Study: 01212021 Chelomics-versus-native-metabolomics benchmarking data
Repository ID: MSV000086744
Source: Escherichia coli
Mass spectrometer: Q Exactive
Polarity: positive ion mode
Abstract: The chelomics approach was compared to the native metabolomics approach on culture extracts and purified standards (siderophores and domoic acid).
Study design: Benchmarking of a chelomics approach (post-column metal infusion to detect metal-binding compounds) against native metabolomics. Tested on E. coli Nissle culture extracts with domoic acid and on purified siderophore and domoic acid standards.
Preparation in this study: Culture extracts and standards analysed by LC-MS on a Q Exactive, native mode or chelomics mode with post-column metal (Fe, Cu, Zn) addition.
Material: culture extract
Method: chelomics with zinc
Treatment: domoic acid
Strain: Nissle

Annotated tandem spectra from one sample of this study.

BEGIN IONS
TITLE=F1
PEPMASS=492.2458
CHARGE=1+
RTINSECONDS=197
492.244 36 C23H34N5O7+ (precursor)
474.236 8 C23H32N5O6+
421.206 14
387.203 18 C20H27N4O4+
359.209 25
316.166 10 C17H22N3O3+
311.172 29 C14H23N4O4+
310.830 8
310.794 10
283.177 64
265.166 17
253.119 13 C12H17N2O4+
240.134 35 C11H18N3O3+
219.113 8 C12H15N2O2+
212.104 31 C9H14N3O3+
191.118 12 C11H15N2O+
169.097 100 C8H13N2O2+
155.081 38 C7H11N2O2+
141.102 72 C7H13N2O+
129.102 6 C6H13N2O+
127.087 35 C6H11N2O+
120.081 27 C8H10N+
END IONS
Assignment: Ion C23H34N5O7+, likely [M+H]+ of C23H33N5O7; structure open. Class: Polypeptides.
Possible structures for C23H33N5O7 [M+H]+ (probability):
CC(N)C(=O)N1CCCC1C(=O)NC(C)C(=O)NC(Cc1ccccc1)C(=O)NC(CO)C(=O)O (in silico) (0.10)
something else (0.90)

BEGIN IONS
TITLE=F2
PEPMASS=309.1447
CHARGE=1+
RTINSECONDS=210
309.145 26 C15H21N2O5+ (precursor)
291.134 17 C15H19N2O4+
277.119 16 C14H17N2O4+
259.108 21 C14H15N2O3+
245.092 11 C13H13N2O3+
231.113 17 C13H15N2O2+
227.081 4 C13H11N2O2+
217.098 7 C12H13N2O2+
201.066 35
199.087 100 C12H11N2O+
174.055 3
173.071 6 C10H9N2O+
172.097 1
146.060 2
140.071 6 C7H10NO2+
139.087 1
121.029 2
120.045 2
112.076 3
108.044 2
86.096 4
80.050 4 C5H6N+
END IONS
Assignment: Ion C15H21N2O5+, likely [M+H]+ of C15H20N2O5; structure open.

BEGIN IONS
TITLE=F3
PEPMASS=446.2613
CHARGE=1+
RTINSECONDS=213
446.262 2 C19H36N5O7+ (precursor)
371.229 3
343.234 2
310.874 2
310.844 2
284.197 10 C14H26N3O3+
276.156 10 C11H22N3O5+
258.146 5 C11H20N3O4+
239.176 4
216.098 1
201.124 12 C9H17N2O3+
198.087 1
189.123 1
173.128 6 C8H17N2O2+
171.113 15 C8H15N2O2+
163.072 7 C5H11N2O4+
145.062 1
143.118 26 C7H15N2O+
136.076 1
129.103 1
86.097 100 C5H12N+
75.055 2
END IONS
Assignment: Ion C19H36N5O7+, likely [M+H]+ of C19H35N5O7; structure open. Class: Polypeptides.

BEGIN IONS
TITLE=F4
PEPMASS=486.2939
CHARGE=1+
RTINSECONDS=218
486.292 100 C22H40N5O7+ (precursor)
387.223 17 C17H31N4O6+
373.209 16 C16H29N4O6+
369.214 7 C17H29N4O5+
367.235 6 C18H31N4O4+
310.212 22 C16H28N3O3+
298.177 6 C14H24N3O4+
282.182 7 C14H24N3O3+
268.167 9 C13H22N3O3+
258.147 8
254.150 14 C12H20N3O3+
211.144 51 C11H19N2O2+
197.129 55 C10H17N2O2+
183.149 69 C10H19N2O+
177.087 8 C6H13N2O4+
169.134 57 C9H17N2O+
169.098 18 C8H13N2O2+
159.077 10 C6H11N2O3+
155.082 7 C7H11N2O2+
141.102 6 C7H13N2O+
98.060 10 C5H8NO+
86.096 39 C5H12N+
END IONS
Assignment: Ion C22H40N5O7+, likely [M+H]+ of C22H39N5O7; structure open.

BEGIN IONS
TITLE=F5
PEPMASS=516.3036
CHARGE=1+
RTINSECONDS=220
516.304 100 C23H42N5O8+ (precursor)
498.291 11 C23H40N5O7+
480.282 7 C23H38N5O6+
415.257 13 C19H35N4O6+
399.224 32 C18H31N4O6+
381.213 16 C18H29N4O5+
300.191 8 C14H26N3O4+
298.176 80 C14H24N3O4+
280.166 25 C14H22N3O3+
236.139 12 C12H18N3O2+
219.134 34 C9H19N2O4+
201.124 27 C9H17N2O3+
199.108 72 C9H15N2O3+
197.128 26 C10H17N2O2+
185.093 6 C8H13N2O3+
173.128 17 C8H17N2O2+
171.113 72 C8H15N2O2+
169.134 42 C9H17N2O+
155.081 7 C7H11N2O2+
153.102 8 C8H13N2O+
147.076 6 C5H11N2O3+
128.107 8 C7H14NO+
END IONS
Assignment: Ion C23H42N5O8+, likely [M+H]+ of C23H41N5O8; structure open. Class: Polypeptides.

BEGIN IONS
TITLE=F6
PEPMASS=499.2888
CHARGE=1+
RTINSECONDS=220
499.289 81 C22H39N6O7+ (precursor)
424.257 18 C20H34N5O5+
396.259 9
386.204 50 C16H28N5O6+
325.186 15 C15H25N4O4+
311.173 27 C14H23N4O4+
310.887 8
272.160 19 C12H22N3O4+
266.150 12 C13H20N3O3+
230.114 10 C9H16N3O4+
214.119 19 C9H16N3O3+
212.103 100 C9H14N3O3+
211.144 20 C11H19N2O2+
197.129 10 C10H17N2O2+
186.124 30 C8H16N3O2+
184.108 15 C8H14N3O2+
183.150 21 C10H19N2O+
173.092 24 C7H13N2O3+
169.133 11 C9H17N2O+
167.081 11 C8H11N2O2+
87.055 22 C3H7N2O+
86.097 34 C5H12N+
END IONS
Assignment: Ion C22H39N6O7+, likely [M+H]+ of C22H38N6O7; structure open.

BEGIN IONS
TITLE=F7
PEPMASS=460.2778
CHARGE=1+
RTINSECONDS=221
460.276 11 C20H38N5O7+ (precursor)
371.228 10 C17H31N4O5+
353.219 10 C17H29N4O4+
343.234 11 C16H31N4O4+
329.181 6 C14H25N4O5+
325.224 12
310.883 5
310.851 5
290.172 6 C12H24N3O5+
272.161 8 C12H22N3O4+
258.145 23 C11H20N3O4+
242.150 6 C11H20N3O3+
240.135 32 C11H18N3O3+
203.139 13 C9H19N2O3+
201.124 18 C9H17N2O3+
191.103 5 C7H15N2O4+
173.128 35 C8H17N2O2+
171.113 31 C8H15N2O2+
155.118 5 C8H15N2O+
143.118 9 C7H15N2O+
129.102 5 C6H13N2O+
86.097 100 C5H12N+
END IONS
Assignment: Ion C20H38N5O7+, likely [M+H]+ of C20H37N5O7; structure open.

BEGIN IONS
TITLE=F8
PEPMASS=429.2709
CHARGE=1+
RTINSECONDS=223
429.271 61 C20H37N4O6+ (precursor)
411.258 2
324.229 13 C17H30N3O3+
324.054 1
323.056 3
316.187 60 C14H26N3O5+
310.864 2
298.176 9 C14H24N3O4+
291.083 5
277.070 2
255.165 1
238.139 1
219.134 13 C9H19N2O4+
215.122 1
211.144 92 C11H19N2O2+
201.124 4 C9H17N2O3+
183.149 100 C10H19N2O+
126.055 4 C6H8NO2+
110.072 1
98.060 6 C5H8NO+
86.097 54 C5H12N+
84.045 1
END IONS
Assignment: Ion C20H37N4O6+, likely [M+H]+ of C20H36N4O6; structure open.
